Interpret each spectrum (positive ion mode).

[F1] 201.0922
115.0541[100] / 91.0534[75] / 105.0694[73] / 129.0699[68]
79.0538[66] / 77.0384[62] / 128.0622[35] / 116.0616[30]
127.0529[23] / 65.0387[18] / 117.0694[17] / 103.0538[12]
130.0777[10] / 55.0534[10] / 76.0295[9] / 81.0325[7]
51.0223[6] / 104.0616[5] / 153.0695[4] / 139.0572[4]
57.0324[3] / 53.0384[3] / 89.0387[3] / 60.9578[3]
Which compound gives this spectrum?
The ion is C13H13O2+. Estimated probability 0.92. Retention 3.1 min.
Peak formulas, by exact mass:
- 51.0223 C4H3+
- 55.0534 C4H7+
- 65.0387 C5H5+
- 77.0384 C6H5+
- 79.0538 C6H7+
- 81.0325 C5H5O+
- 91.0534 C7H7+
- 103.0538 C8H7+
- 105.0694 C8H9+
- 115.0541 C9H7+
- 116.0616 C9H8+•
- 117.0694 C9H9+
- 127.0529 C10H7+
- 128.0622 C10H8+•
- 129.0699 C10H9+
- 130.0777 C10H10+•

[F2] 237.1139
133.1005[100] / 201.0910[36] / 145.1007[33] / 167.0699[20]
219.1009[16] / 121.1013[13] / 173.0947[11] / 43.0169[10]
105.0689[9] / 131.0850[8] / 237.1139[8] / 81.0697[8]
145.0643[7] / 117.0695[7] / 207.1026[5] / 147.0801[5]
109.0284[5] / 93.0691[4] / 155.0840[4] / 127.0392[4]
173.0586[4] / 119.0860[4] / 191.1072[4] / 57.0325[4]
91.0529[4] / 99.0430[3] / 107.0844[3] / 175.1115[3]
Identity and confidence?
Likely formula C13H16O4 ([M+H]+, ion C13H17O4+). Estimated probability 0.91. Retention 3.1 min.
Peak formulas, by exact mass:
- 43.0169 C2H3O+
- 81.0697 C6H9+
- 93.0691 C7H9+
- 105.0689 C8H9+
- 109.0284 C6H5O2+
- 117.0695 C9H9+
- 121.1013 C9H13+
- 127.0392 C6H7O3+
- 131.0850 C10H11+
- 133.1005 C10H13+
- 145.0643 C10H9O+
- 145.1007 C11H13+
- 147.0801 C10H11O+
- 167.0699 C9H11O3+
- 173.0586 C11H9O2+
- 173.0947 C12H13O+
- 201.0910 C13H13O2+
- 219.1009 C13H15O3+
- 237.1139 C13H17O4+ precursor

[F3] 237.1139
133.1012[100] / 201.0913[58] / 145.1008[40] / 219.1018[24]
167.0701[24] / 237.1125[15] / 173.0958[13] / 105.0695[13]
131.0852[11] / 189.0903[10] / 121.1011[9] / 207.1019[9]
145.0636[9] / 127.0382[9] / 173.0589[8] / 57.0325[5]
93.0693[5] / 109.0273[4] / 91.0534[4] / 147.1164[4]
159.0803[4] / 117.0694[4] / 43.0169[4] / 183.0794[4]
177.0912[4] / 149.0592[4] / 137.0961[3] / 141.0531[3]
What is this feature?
Likely formula C13H16O4 ([M+H]+, ion C13H17O4+). Estimated probability 0.91. Retention 3.0 min.
Peak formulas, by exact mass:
- 57.0325 C3H5O+
- 91.0534 C7H7+
- 93.0693 C7H9+
- 105.0695 C8H9+
- 109.0273 C6H5O2+
- 121.1011 C9H13+
- 127.0382 C6H7O3+
- 131.0852 C10H11+
- 133.1012 C10H13+
- 145.0636 C10H9O+
- 145.1008 C11H13+
- 167.0701 C9H11O3+
- 173.0589 C11H9O2+
- 173.0958 C12H13O+
- 189.0903 C12H13O2+
- 201.0913 C13H13O2+
- 207.1019 C12H15O3+
- 219.1018 C13H15O3+
- 237.1125 C13H17O4+ precursor

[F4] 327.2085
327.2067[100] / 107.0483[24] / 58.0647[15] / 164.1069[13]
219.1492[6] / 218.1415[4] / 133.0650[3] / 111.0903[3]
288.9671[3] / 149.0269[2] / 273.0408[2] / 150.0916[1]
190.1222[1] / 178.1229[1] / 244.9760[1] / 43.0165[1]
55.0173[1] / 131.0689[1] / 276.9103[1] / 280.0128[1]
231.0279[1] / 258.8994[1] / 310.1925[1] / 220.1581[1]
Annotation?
The ion is C20H27N2O2+. Estimated probability 1.00. Retention 2.9 min.
Peak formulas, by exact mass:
- 55.0173 C3H3O+
- 58.0647 C3H8N+
- 107.0483 C7H7O+
- 133.0650 C9H9O+
- 150.0916 C9H12NO+
- 164.1069 C10H14NO+
- 178.1229 C11H16NO+
- 190.1222 C12H16NO+
- 218.1415 C13H18N2O+•
- 219.1492 C13H19N2O+
- 327.2067 C20H27N2O2+ precursor

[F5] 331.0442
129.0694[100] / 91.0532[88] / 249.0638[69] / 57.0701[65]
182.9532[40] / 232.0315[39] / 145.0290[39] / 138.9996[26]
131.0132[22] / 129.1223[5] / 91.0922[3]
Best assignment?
Likely formula C14H12O8 ([M+Na]+, ion C14H12NaO8+). Another ion of the same compound would help confirm this. Estimated probability 0.91. Retention 2.9 min.
Peak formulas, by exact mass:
- 91.0532 C7H7+
- 129.0694 C10H9+
- 138.9996 C4H4NaO4+
- 182.9532 C4NaO7+

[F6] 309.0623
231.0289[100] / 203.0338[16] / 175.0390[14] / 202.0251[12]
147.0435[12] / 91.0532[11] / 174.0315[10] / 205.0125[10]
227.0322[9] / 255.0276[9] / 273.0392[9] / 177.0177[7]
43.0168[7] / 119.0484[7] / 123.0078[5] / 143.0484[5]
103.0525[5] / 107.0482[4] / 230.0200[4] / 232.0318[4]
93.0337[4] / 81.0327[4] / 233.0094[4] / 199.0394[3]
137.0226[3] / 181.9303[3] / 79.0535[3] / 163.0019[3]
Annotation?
Likely formula C14H12O8 ([M+H]+, ion C14H13O8+). Estimated probability 0.97. Retention 2.8 min.
Peak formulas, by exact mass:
- 43.0168 C2H3O+
- 91.0532 C7H7+
- 93.0337 C6H5O+
- 107.0482 C7H7O+
- 119.0484 C8H7O+
- 143.0484 C10H7O+
- 147.0435 C9H7O2+
- 174.0315 C10H6O3+•
- 175.0390 C10H7O3+
- 177.0177 C9H5O4+
- 202.0251 C11H6O4+•
- 203.0338 C11H7O4+
- 227.0322 C13H7O4+
- 231.0289 C12H7O5+
- 273.0392 C14H9O6+
Candidates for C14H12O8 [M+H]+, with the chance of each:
- CC(=O)CC(O)c1coc2cc(O)c(O)c(C(=O)O)c2c1=O 35%
- other 65%

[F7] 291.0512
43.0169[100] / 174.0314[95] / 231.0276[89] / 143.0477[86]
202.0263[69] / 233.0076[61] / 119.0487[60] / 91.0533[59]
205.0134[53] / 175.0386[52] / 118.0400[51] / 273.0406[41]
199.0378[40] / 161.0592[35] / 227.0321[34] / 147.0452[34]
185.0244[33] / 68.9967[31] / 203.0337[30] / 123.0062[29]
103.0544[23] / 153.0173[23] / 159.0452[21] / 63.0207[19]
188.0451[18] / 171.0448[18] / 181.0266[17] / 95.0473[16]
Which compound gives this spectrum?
Likely formula C14H10O7 ([M+H]+, ion C14H11O7+). Estimated probability 0.95. Retention 2.9 min.
Peak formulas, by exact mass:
- 43.0169 C2H3O+
- 68.9967 C3HO2+
- 91.0533 C7H7+
- 103.0544 C8H7+
- 118.0400 C8H6O+•
- 119.0487 C8H7O+
- 143.0477 C10H7O+
- 153.0173 C7H5O4+
- 161.0592 C10H9O2+
- 174.0314 C10H6O3+•
- 175.0386 C10H7O3+
- 199.0378 C12H7O3+
- 202.0263 C11H6O4+•
- 203.0337 C11H7O4+
- 227.0321 C13H7O4+
- 231.0276 C12H7O5+

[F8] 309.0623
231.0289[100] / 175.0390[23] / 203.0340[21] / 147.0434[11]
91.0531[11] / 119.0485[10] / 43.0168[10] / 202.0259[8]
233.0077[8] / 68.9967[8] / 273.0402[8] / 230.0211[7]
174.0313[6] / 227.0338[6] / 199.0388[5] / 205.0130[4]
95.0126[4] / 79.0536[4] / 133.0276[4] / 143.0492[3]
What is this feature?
Likely formula C14H12O8 ([M+H]+, ion C14H13O8+). Estimated probability 0.99. Retention 2.9 min.
Peak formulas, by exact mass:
- 43.0168 C2H3O+
- 68.9967 C3HO2+
- 91.0531 C7H7+
- 95.0126 C5H3O2+
- 119.0485 C8H7O+
- 147.0434 C9H7O2+
- 175.0390 C10H7O3+
- 199.0388 C12H7O3+
- 203.0340 C11H7O4+
- 227.0338 C13H7O4+
- 231.0289 C12H7O5+
Candidates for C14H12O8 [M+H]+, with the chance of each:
- CC(=O)CC(O)c1coc2cc(O)c(O)c(C(=O)O)c2c1=O 35%
- other 65%

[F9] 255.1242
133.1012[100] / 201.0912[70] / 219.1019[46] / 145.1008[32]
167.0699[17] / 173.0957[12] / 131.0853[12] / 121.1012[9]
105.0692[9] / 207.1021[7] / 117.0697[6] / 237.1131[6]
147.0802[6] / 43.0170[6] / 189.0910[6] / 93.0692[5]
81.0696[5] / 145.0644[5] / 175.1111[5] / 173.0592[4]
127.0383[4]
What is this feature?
Likely formula C13H18O5 ([M+H]+, ion C13H19O5+). Estimated probability 0.97. Retention 3.1 min.
Peak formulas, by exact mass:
- 43.0170 C2H3O+
- 81.0696 C6H9+
- 93.0692 C7H9+
- 105.0692 C8H9+
- 117.0697 C9H9+
- 121.1012 C9H13+
- 127.0383 C6H7O3+
- 131.0853 C10H11+
- 133.1012 C10H13+
- 145.0644 C10H9O+
- 145.1008 C11H13+
- 147.0802 C10H11O+
- 167.0699 C9H11O3+
- 173.0592 C11H9O2+
- 173.0957 C12H13O+
- 175.1111 C12H15O+
- 189.0910 C12H13O2+
- 201.0912 C13H13O2+
- 207.1021 C12H15O3+
- 219.1019 C13H15O3+

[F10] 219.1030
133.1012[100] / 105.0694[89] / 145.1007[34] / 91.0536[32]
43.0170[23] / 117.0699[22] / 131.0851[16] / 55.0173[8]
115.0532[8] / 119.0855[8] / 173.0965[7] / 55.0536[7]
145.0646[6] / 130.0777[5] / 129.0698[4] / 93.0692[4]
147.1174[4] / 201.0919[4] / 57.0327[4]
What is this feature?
The ion is C13H15O3+. Estimated probability 1.00. Retention 3.1 min.
Peak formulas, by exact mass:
- 43.0170 C2H3O+
- 55.0173 C3H3O+
- 55.0536 C4H7+
- 91.0536 C7H7+
- 105.0694 C8H9+
- 115.0532 C9H7+
- 117.0699 C9H9+
- 119.0855 C9H11+
- 129.0698 C10H9+
- 131.0851 C10H11+
- 133.1012 C10H13+
- 145.0646 C10H9O+
- 145.1007 C11H13+

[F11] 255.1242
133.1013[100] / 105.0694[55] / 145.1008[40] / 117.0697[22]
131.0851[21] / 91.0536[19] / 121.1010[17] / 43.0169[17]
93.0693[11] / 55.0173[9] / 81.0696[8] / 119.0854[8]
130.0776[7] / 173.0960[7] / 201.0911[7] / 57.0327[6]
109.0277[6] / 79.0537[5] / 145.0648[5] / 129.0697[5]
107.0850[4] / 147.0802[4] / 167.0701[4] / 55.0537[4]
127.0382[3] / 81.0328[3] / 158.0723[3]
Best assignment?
Likely formula C13H18O5 ([M+H]+, ion C13H19O5+). Estimated probability 0.99. Retention 3.1 min.
Peak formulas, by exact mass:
- 43.0169 C2H3O+
- 55.0173 C3H3O+
- 57.0327 C3H5O+
- 79.0537 C6H7+
- 81.0696 C6H9+
- 91.0536 C7H7+
- 93.0693 C7H9+
- 105.0694 C8H9+
- 107.0850 C8H11+
- 109.0277 C6H5O2+
- 117.0697 C9H9+
- 119.0854 C9H11+
- 121.1010 C9H13+
- 129.0697 C10H9+
- 131.0851 C10H11+
- 133.1013 C10H13+
- 145.0648 C10H9O+
- 145.1008 C11H13+
- 147.0802 C10H11O+
- 167.0701 C9H11O3+
- 173.0960 C12H13O+
- 201.0911 C13H13O2+

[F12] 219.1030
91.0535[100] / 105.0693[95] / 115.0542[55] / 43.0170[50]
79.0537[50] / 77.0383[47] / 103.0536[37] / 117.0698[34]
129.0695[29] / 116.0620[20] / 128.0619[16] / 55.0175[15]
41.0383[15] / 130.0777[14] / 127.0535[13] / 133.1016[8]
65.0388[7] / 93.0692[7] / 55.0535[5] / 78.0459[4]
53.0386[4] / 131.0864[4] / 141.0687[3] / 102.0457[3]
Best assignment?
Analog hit: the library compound | C=C1C(=O)OC2C1CCC(C)C(CCC(=O)O)C2(C)O | [M+H-2H2O]+ | delta -28.0313 | -C2H4. 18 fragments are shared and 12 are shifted. That gives C13H15O3+. Treat the relationship as a lead only. Retention 3.0 min.
Peak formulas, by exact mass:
- 41.0383 C3H5+
- 43.0170 C2H3O+
- 53.0386 C4H5+
- 55.0175 C3H3O+
- 55.0535 C4H7+
- 65.0388 C5H5+
- 77.0383 C6H5+
- 79.0537 C6H7+
- 91.0535 C7H7+
- 93.0692 C7H9+
- 103.0536 C8H7+
- 105.0693 C8H9+
- 115.0542 C9H7+
- 116.0620 C9H8+•
- 117.0698 C9H9+
- 127.0535 C10H7+
- 128.0619 C10H8+•
- 129.0695 C10H9+
- 130.0777 C10H10+•
- 133.1016 C10H13+
- 141.0687 C11H9+

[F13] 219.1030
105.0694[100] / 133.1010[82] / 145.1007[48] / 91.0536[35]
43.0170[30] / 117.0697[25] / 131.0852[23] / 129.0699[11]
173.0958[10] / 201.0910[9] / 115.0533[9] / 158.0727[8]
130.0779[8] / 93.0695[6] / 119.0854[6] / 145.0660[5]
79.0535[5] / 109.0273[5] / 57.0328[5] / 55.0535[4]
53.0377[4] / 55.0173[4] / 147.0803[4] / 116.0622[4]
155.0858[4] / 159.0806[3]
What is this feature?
The ion is C13H15O3+. Estimated probability 1.00. Retention 3.0 min.
Peak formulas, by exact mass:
- 43.0170 C2H3O+
- 53.0377 C4H5+
- 55.0535 C4H7+
- 57.0328 C3H5O+
- 79.0535 C6H7+
- 91.0536 C7H7+
- 93.0695 C7H9+
- 105.0694 C8H9+
- 109.0273 C6H5O2+
- 115.0533 C9H7+
- 117.0697 C9H9+
- 119.0854 C9H11+
- 129.0699 C10H9+
- 131.0852 C10H11+
- 133.1010 C10H13+
- 145.1007 C11H13+
- 173.0958 C12H13O+
- 201.0910 C13H13O2+

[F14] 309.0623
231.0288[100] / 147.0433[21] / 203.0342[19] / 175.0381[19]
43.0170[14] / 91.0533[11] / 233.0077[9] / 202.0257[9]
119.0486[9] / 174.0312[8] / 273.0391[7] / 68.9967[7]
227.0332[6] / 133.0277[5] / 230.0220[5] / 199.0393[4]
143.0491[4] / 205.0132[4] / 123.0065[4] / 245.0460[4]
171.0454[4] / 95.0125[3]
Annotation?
Likely formula C14H12O8 ([M+H]+, ion C14H13O8+). Estimated probability 0.99. Retention 3.0 min.
Peak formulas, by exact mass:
- 43.0170 C2H3O+
- 68.9967 C3HO2+
- 91.0533 C7H7+
- 119.0486 C8H7O+
- 133.0277 C8H5O2+
- 143.0491 C10H7O+
- 147.0433 C9H7O2+
- 175.0381 C10H7O3+
- 199.0393 C12H7O3+
- 203.0342 C11H7O4+
- 227.0332 C13H7O4+
- 231.0288 C12H7O5+
- 273.0391 C14H9O6+
Candidates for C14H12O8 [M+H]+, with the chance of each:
- CC(=O)CC(O)c1coc2cc(O)c(O)c(C(=O)O)c2c1=O 35%
- other 65%

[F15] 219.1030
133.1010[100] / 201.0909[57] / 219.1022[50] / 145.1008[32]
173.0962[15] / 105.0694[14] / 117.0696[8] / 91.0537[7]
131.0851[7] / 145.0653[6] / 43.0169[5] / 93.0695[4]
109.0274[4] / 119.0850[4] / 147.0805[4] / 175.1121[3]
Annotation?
The ion is C13H15O3+. Estimated probability 1.00. Retention 3.1 min.
Peak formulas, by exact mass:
- 43.0169 C2H3O+
- 91.0537 C7H7+
- 93.0695 C7H9+
- 105.0694 C8H9+
- 109.0274 C6H5O2+
- 117.0696 C9H9+
- 131.0851 C10H11+
- 133.1010 C10H13+
- 145.1008 C11H13+
- 173.0962 C12H13O+
- 201.0909 C13H13O2+
- 219.1022 C13H15O3+ precursor

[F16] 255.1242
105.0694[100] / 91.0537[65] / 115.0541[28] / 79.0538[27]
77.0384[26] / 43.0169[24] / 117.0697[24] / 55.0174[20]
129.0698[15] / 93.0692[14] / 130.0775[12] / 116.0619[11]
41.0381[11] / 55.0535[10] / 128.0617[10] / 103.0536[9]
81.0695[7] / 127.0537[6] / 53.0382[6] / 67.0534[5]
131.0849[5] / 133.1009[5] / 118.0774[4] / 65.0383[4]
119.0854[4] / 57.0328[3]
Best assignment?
Likely formula C13H18O5 ([M+H]+, ion C13H19O5+). Estimated probability 0.99. Retention 3.1 min.
Peak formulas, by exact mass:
- 41.0381 C3H5+
- 43.0169 C2H3O+
- 53.0382 C4H5+
- 55.0174 C3H3O+
- 55.0535 C4H7+
- 67.0534 C5H7+
- 77.0384 C6H5+
- 79.0538 C6H7+
- 81.0695 C6H9+
- 91.0537 C7H7+
- 93.0692 C7H9+
- 103.0536 C8H7+
- 105.0694 C8H9+
- 115.0541 C9H7+
- 116.0619 C9H8+•
- 117.0697 C9H9+
- 127.0537 C10H7+
- 129.0698 C10H9+
- 130.0775 C10H10+•
- 131.0849 C10H11+
- 133.1009 C10H13+

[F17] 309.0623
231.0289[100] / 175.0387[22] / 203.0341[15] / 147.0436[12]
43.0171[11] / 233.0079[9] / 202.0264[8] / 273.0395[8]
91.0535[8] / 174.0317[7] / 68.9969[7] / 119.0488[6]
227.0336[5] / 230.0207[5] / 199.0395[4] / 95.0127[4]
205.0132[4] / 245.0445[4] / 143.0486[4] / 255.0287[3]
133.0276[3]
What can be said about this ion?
Likely formula C14H12O8 ([M+H]+, ion C14H13O8+). Estimated probability 0.99. Retention 2.9 min.
Peak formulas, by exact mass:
- 43.0171 C2H3O+
- 68.9969 C3HO2+
- 91.0535 C7H7+
- 95.0127 C5H3O2+
- 119.0488 C8H7O+
- 147.0436 C9H7O2+
- 175.0387 C10H7O3+
- 203.0341 C11H7O4+
- 227.0336 C13H7O4+
- 231.0289 C12H7O5+
- 273.0395 C14H9O6+
Candidates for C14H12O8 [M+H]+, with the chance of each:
- CC(=O)CC(O)c1coc2cc(O)c(O)c(C(=O)O)c2c1=O 35%
- other 65%

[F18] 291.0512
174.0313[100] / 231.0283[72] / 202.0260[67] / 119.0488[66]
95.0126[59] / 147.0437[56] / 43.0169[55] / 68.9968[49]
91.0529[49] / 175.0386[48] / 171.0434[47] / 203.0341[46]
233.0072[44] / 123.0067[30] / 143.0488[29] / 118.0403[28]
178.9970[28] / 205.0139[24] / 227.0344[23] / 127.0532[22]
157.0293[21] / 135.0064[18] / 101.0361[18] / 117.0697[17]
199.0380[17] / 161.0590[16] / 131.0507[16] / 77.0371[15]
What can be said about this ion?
The ion is C14H11O7+. Estimated probability 1.00. Retention 2.9 min.
Peak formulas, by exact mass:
- 43.0169 C2H3O+
- 68.9968 C3HO2+
- 91.0529 C7H7+
- 95.0126 C5H3O2+
- 118.0403 C8H6O+•
- 119.0488 C8H7O+
- 127.0532 C10H7+
- 143.0488 C10H7O+
- 147.0437 C9H7O2+
- 161.0590 C10H9O2+
- 171.0434 C11H7O2+
- 174.0313 C10H6O3+•
- 175.0386 C10H7O3+
- 199.0380 C12H7O3+
- 202.0260 C11H6O4+•
- 203.0341 C11H7O4+
- 231.0283 C12H7O5+

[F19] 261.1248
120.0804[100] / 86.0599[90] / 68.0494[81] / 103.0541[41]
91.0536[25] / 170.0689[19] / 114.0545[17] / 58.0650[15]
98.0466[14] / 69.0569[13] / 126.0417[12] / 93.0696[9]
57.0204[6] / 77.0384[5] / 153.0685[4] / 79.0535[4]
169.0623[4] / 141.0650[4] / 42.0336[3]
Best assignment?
Likely formula C14H16N2O3 ([M+H]+, ion C14H17N2O3+). Class: Carboxylic acids and derivatives. Estimated probability 0.99. Retention 2.8 min.
Peak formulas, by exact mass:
- 58.0650 C3H8N+
- 68.0494 C4H6N+
- 77.0384 C6H5+
- 86.0599 C4H8NO+
- 91.0536 C7H7+
- 93.0696 C7H9+
- 103.0541 C8H7+
- 114.0545 C5H8NO2+
- 120.0804 C8H10N+
- 126.0417 C5H6N2O2+•
- 153.0685 C12H9+
- 170.0689 C7H10N2O3+•
Candidates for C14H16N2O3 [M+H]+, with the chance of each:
- cyclo(Phe-4-Hyp), O=C1C(Cc2ccccc2)N=C(O)C2CC(O)CN12 45%
- cyclo(-L-Phe-D-6-Hyp), O=C1C(Cc2ccccc2)N=C(O)C2(O)CCCN12 21%
- O=C1NC(Cc2ccccc2)C(=O)N2CCC(O)C12 7%
- 3S-hydroxylcyclo(S-Pro-S-Phe), O=C1NC(Cc2ccccc2)C(=O)N2C(O)CCC12 6%
- other 21%

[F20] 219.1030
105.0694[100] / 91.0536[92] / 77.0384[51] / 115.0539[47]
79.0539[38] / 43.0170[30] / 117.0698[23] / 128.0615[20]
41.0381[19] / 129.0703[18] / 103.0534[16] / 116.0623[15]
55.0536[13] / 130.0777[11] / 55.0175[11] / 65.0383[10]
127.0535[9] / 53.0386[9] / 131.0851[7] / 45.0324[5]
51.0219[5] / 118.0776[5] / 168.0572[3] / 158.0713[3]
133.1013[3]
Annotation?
The ion is C13H15O3+. Estimated probability 0.98. Retention 3.1 min.
Peak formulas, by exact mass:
- 41.0381 C3H5+
- 43.0170 C2H3O+
- 45.0324 C2H5O+
- 51.0219 C4H3+
- 53.0386 C4H5+
- 55.0175 C3H3O+
- 55.0536 C4H7+
- 65.0383 C5H5+
- 77.0384 C6H5+
- 79.0539 C6H7+
- 91.0536 C7H7+
- 103.0534 C8H7+
- 105.0694 C8H9+
- 115.0539 C9H7+
- 116.0623 C9H8+•
- 117.0698 C9H9+
- 127.0535 C10H7+
- 128.0615 C10H8+•
- 129.0703 C10H9+
- 130.0777 C10H10+•
- 131.0851 C10H11+

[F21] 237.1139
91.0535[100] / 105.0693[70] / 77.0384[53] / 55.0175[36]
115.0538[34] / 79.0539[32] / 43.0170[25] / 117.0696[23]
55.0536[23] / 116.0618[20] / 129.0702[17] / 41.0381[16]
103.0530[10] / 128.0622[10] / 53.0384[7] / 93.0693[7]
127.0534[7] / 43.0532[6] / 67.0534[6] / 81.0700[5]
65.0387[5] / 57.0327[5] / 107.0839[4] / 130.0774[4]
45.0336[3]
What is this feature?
Level 3: related to the [M+H]+ ion of 3-methylidene-4-[(E)-3-methyl-4-(4-methyl-5-oxooxolan-2-yl)but-2-enyl]oxolan-2-one, C=C1C(=O)OCC1CC=C(C)CC1CC(C)C(=O)O1, with -C2H4 (-28.0313 Da). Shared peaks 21, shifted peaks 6. Likely C13H16O4, observed as [M+H]+. The link is tentative. Retention 3.0 min.
Peak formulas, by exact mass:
- 41.0381 C3H5+
- 43.0170 C2H3O+
- 43.0532 C3H7+
- 53.0384 C4H5+
- 55.0536 C4H7+
- 65.0387 C5H5+
- 67.0534 C5H7+
- 77.0384 C6H5+
- 79.0539 C6H7+
- 81.0700 C6H9+
- 91.0535 C7H7+
- 93.0693 C7H9+
- 103.0530 C8H7+
- 105.0693 C8H9+
- 115.0538 C9H7+
- 116.0618 C9H8+•
- 117.0696 C9H9+
- 127.0534 C10H7+
- 129.0702 C10H9+

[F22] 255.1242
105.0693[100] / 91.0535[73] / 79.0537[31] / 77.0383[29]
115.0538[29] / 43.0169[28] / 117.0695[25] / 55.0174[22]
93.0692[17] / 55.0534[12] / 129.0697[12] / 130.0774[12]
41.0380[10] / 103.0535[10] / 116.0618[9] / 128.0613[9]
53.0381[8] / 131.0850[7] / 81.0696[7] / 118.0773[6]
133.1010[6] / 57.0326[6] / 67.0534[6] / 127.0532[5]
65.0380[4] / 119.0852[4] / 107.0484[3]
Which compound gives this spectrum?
Likely formula C13H18O5 ([M+H]+, ion C13H19O5+). Estimated probability 0.99. Retention 3.1 min.
Peak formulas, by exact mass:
- 41.0380 C3H5+
- 43.0169 C2H3O+
- 53.0381 C4H5+
- 55.0174 C3H3O+
- 55.0534 C4H7+
- 57.0326 C3H5O+
- 65.0380 C5H5+
- 67.0534 C5H7+
- 77.0383 C6H5+
- 79.0537 C6H7+
- 81.0696 C6H9+
- 91.0535 C7H7+
- 93.0692 C7H9+
- 103.0535 C8H7+
- 105.0693 C8H9+
- 115.0538 C9H7+
- 117.0695 C9H9+
- 119.0852 C9H11+
- 127.0532 C10H7+
- 129.0697 C10H9+
- 130.0774 C10H10+•
- 131.0850 C10H11+
- 133.1010 C10H13+

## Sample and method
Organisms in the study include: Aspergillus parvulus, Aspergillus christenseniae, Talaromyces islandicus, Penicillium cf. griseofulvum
Mass spectrometer: 6545 Q-TOF LC/MS
Study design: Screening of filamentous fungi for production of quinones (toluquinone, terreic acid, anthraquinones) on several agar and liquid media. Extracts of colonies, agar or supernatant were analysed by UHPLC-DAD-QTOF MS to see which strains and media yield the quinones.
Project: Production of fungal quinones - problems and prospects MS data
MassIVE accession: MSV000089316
